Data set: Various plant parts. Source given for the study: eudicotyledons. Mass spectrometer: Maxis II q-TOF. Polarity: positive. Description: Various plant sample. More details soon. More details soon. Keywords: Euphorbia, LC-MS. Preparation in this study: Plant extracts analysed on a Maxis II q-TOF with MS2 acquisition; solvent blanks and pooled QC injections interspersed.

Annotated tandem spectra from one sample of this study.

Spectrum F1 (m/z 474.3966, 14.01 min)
# INTENSE (>30%)
423.3624, 439.3575 [C30H47O2+ (H2O + NH3 lost)], 457.3681 [C30H49O3+ (NH3 lost)]
# MODERATE (5-30%)
205.1953 [C15H25+], 217.1953 [C16H25+], 369.3520 [C27H45+ (C3H7NO3 lost)], 424.3651, 440.3600, 458.3708, 474.3951 [C30H52NO3+ precursor]
Result: The ion is C30H52NO3+. Confidence 1.00.

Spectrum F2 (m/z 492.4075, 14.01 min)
# INTENSE (>30%)
191.1797, 429.3733 [C29H49O2+ (CH5NO2 lost)], 492.4043 [C30H54NO4+ precursor]
# MODERATE (5-30%)
95.0858 [C7H11+], 149.1338, 177.1642 [C13H21+], 205.1952 [C15H25+], 430.3773, 457.3677 [C30H49O3+ (H2O + NH3 lost)], 475.3797 [C30H51O4+ (NH3 lost)]
Result: C30H54NO4+; most likely C30H50O4 as [M+NH4]+. No structure assigned. Confidence 0.95.

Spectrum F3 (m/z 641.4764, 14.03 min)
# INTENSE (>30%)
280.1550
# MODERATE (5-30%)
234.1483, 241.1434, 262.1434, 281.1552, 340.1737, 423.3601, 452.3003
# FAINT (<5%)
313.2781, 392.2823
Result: Unassigned.

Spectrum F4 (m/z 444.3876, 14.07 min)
# INTENSE (>30%)
177.1642 [C13H21+], 191.1799, 408.3691, 409.3471 [C29H45O+ (H2O + NH3 lost)], 426.3792, 427.3572 [C29H47O2+ (NH3 lost)], 444.3857 [C29H50NO2+ precursor]
# MODERATE (5-30%)
203.1799, 383.3312 [C27H43O+ (C2H7NO lost)], 425.3719
Result: C29H50NO2+; most likely C29H46O2 as [M+NH4]+. No structure assigned. Confidence 0.91.

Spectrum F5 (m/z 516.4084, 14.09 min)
# INTENSE (>30%)
421.3456 [C30H45O+ (C2H9NO3 lost)], 439.3578 [C30H47O2+ (C2H7NO2 lost)], 481.3716, 516.4056 [C32H54NO4+ precursor]
# MODERATE (5-30%)
109.1019 [C8H13+], 137.1320 [C10H17+], 205.1958 [C15H25+], 313.2728 [C19H37O3+], 440.3617, 499.3799 [C32H51O4+ (NH3 lost)]
Result: C32H54NO4+; most likely C32H50O4 as [M+NH4]+. No structure assigned. Confidence 0.93.

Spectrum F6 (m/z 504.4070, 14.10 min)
# INTENSE (>30%)
469.3678 [C31H49O3+ (H2O + NH3 lost)], 487.3771 [C31H51O4+ (NH3 lost)], 504.4054 [C31H54NO4+ precursor]
# MODERATE (5-30%)
205.1956 [C15H25+], 229.1418, 427.3582 [C29H47O2+ (C2H7NO2 lost)], 441.3740 [C30H49O2+ (CH5NO2 lost)], 455.3521 [C30H47O3+ (CH7NO lost)], 470.3706, 488.3806
Result: The ion is C31H54NO4+. Confidence 1.00.

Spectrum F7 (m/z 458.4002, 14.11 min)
# INTENSE (>30%)
247.2055 [C17H27O+], 423.3625 [C30H47O+ (H2O + NH3 lost)], 441.3728 [C30H49O2+ (NH3 lost)]
# MODERATE (5-30%)
229.1951 [C17H25+], 259.2051 [C18H27O+ (C12H25NO lost)], 397.3463 [C28H45O+ (C2H7NO lost)], 424.3648, 439.3582, 440.3612, 442.3754
Result: The ion is C30H52NO2+. Confidence 1.00.

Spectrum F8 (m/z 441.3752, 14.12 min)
# INTENSE (>30%)
423.3629 [C30H47O+ (H2O lost)], 441.3734 [C30H49O2+ precursor]
# MODERATE (5-30%)
109.1019 [C8H13+], 177.1647 [C13H21+], 191.1795, 205.1947 [C15H25+], 245.2261 [C18H29+ (C12H20O2 lost)], 247.2064 [C17H27O+ (C13H22O lost)], 405.3518 [C30H45+ (2 H2O lost)], 424.3661
Result: The ion is C30H49O2+. Confidence 1.00.

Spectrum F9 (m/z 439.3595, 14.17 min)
# INTENSE (>30%)
439.3579 [C30H47O2+ precursor]
# MODERATE (5-30%)
233.1541 [C15H21O2+], 421.3470 [C30H45O+ (H2O lost)]
# FAINT (<5%)
95.0858 [C7H11+], 191.1789, 203.1804, 205.1947 [C15H25+], 219.1749 [C15H23O+], 235.1703 [C15H23O2+], 422.3501
Result: The ion is C30H47O2+. Likely class: Prenol lipids. Confidence 1.00.

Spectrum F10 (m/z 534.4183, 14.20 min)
# INTENSE (>30%)
159.1169 [C12H15+], 205.1943 [C15H25+], 421.3469 [C30H45O+ (C2H11NO4 lost)], 439.3576 [C30H47O2+ (C2H9NO3 lost)], 516.4048 [C32H54NO4+ (H2O lost)]
# MODERATE (5-30%)
109.1023, 173.1342, 219.2101 [C16H27+], 405.3499 [C30H45+ (C2H11NO5 lost)], 517.4100
Result: The ion is C32H56NO5+. Confidence 0.97.

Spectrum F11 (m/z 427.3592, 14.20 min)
# INTENSE (>30%)
427.3579 [C29H47O2+ precursor]
# MODERATE (5-30%)
95.0852 [C7H11+], 109.1020 [C8H13+], 163.1471, 189.1641, 191.1802, 203.1789, 205.1942 [C15H25+], 219.2103 [C16H27+], 409.3462 [C29H45O+ (H2O lost)]
Result: The ion is C29H47O2+. Confidence 0.99.

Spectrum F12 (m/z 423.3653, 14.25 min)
# INTENSE (>30%)
327.2688 [C23H35O+ (C7H12 lost)], 423.3630 [C30H47O+ precursor]
# MODERATE (5-30%)
109.1008 [C8H13+], 121.1012, 205.1949 [C15H25+], 217.1949 [C16H25+], 219.1745 [C15H23O+], 328.2710, 339.2682 [C24H35O+ (C6H12 lost)], 405.3512 [C30H45+ (H2O lost)]
Result: Ion formula probably C30H47O+. Confidence 0.88.
